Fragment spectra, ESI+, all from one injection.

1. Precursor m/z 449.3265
dominant (40-100%):
413.306 [C27H41O3+ (2 H2O lost)], 395.295 [C27H39O2+ (3 H2O lost)], 271.206 [C19H27O+], 255.211 [C19H27+], 253.195
intermediate (10-40%):
289.215 [C19H29O2+], 239.179 [C18H23+], 231.174 [C16H23O+], 213.163 [C16H21+], 199.149 [C15H19+], 185.133 [C14H17+], 173.132 [C13H17+], 171.117 [C13H15+], 159.117 [C12H15+], 157.101 [C12H13+], 135.117 [C10H15+], 133.101 [C10H13+], 131.085 [C10H11+], 121.101 [C9H13+], 107.086 [C8H11+], 95.085 [C7H11+], 81.070 [C6H9+]
-> The ion is C27H45O5+. Likely class: Steroids and steroid derivatives. Retention 4.0 min.
Candidates, with the chance of each: 17% CC(CCC(O)C(C)C1C(O)CC2C3C(O)CC4CC(O)CCC4(C)C3CCC21C)C(=O)O as [M+H-H2O]+; 9% CC(CCC(O)C(C)C1CCC2C3C(O)CC4CC(O)CCC4(C)C3CC(O)C12C)C(=O)O as [M+H-H2O]+; 3% CC1CCC(C(C)C2CCC3C4C(O)CC5CC(O)CCC5(C)C4CC(O)C23C)OC1=O as [M+H]+; 3% CC(CCC(O)C(C)C(=O)O)C1C(O)CC2C3C(O)CC4CC(O)CCC4(C)C3CCC21C as [M+H-H2O]+; 68% other

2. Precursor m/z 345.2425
dominant (40-100%):
327.231 [C22H31O2+ (H2O lost)], 253.195 [C19H25+ (C3H8O3 lost)]
intermediate (10-40%):
328.234, 309.220 [C22H29O+ (2 H2O lost)], 299.236 [C21H31O+ (CH2O2 lost)], 173.132 [C13H17+], 161.132 [C12H17+], 159.117 [C12H15+], 147.117 [C11H15+], 124.076, 107.086 [C8H11+], 81.070 [C6H9+]
minor (0-10%):
301.153, 271.205 [C19H27O+ (C3H6O2 lost)], 185.133 [C14H17+], 145.101 [C11H13+], 135.117 [C10H15+], 126.091, 121.101 [C9H13+], 105.070 [C8H9+], 95.085 [C7H11+], 83.086 [C6H11+]
-> The ion is C22H33O3+. Retention 4.1 min.

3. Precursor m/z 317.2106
dominant (40-100%):
317.211 [C20H29O3+ precursor]
intermediate (10-40%):
271.206 [C19H27O+ (CH2O2 lost)], 253.196 [C19H25+ (CH2O2 + H2O lost)]
minor (0-10%):
280.938, 169.102 [C13H13+], 145.102 [C11H13+], 126.063, 121.102 [C9H13+], 119.086 [C9H11+], 107.085 [C8H11+], 95.086 [C7H11+], 81.070 [C6H9+]
-> The ion is C20H29O3+. Retention 4.1 min.
Candidates, with the chance of each: 13% 6beta,7beta-Dihydroxykaurenoic acid, C=C1CC23CC1CCC2C1(C)CCCC(C)(C(=O)O)C1C(O)C3O as [M+H-H2O]+; 7% C=C1C(=O)C23CCC4C(C)(C(=O)O)CCCC4(C)C2CCC1C3 as [M+H]+; 6% C=C1CC23CC1CCC2C1(C)CCCCC2C(=O)OC(C21)C3O as [M+H]+; 5% C=C1C(=O)C23CCC1CC2C1(C)CCCC(C)(C(=O)O)C1CC3 as [M+H]+; 4% C=C1CC23CCC1CC2C1(C)CCCC2(C)C(=O)OC(C21)C3O as [M+H]+; 65% other

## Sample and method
Species: Mus musculus
Acquired on: Q Exactive
Preparation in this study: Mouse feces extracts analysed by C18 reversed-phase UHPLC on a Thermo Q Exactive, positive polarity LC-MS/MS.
Run details: material: feces; medium: low-fat diet; genotype: wild type
Title: SEED - Fpr1
Accession: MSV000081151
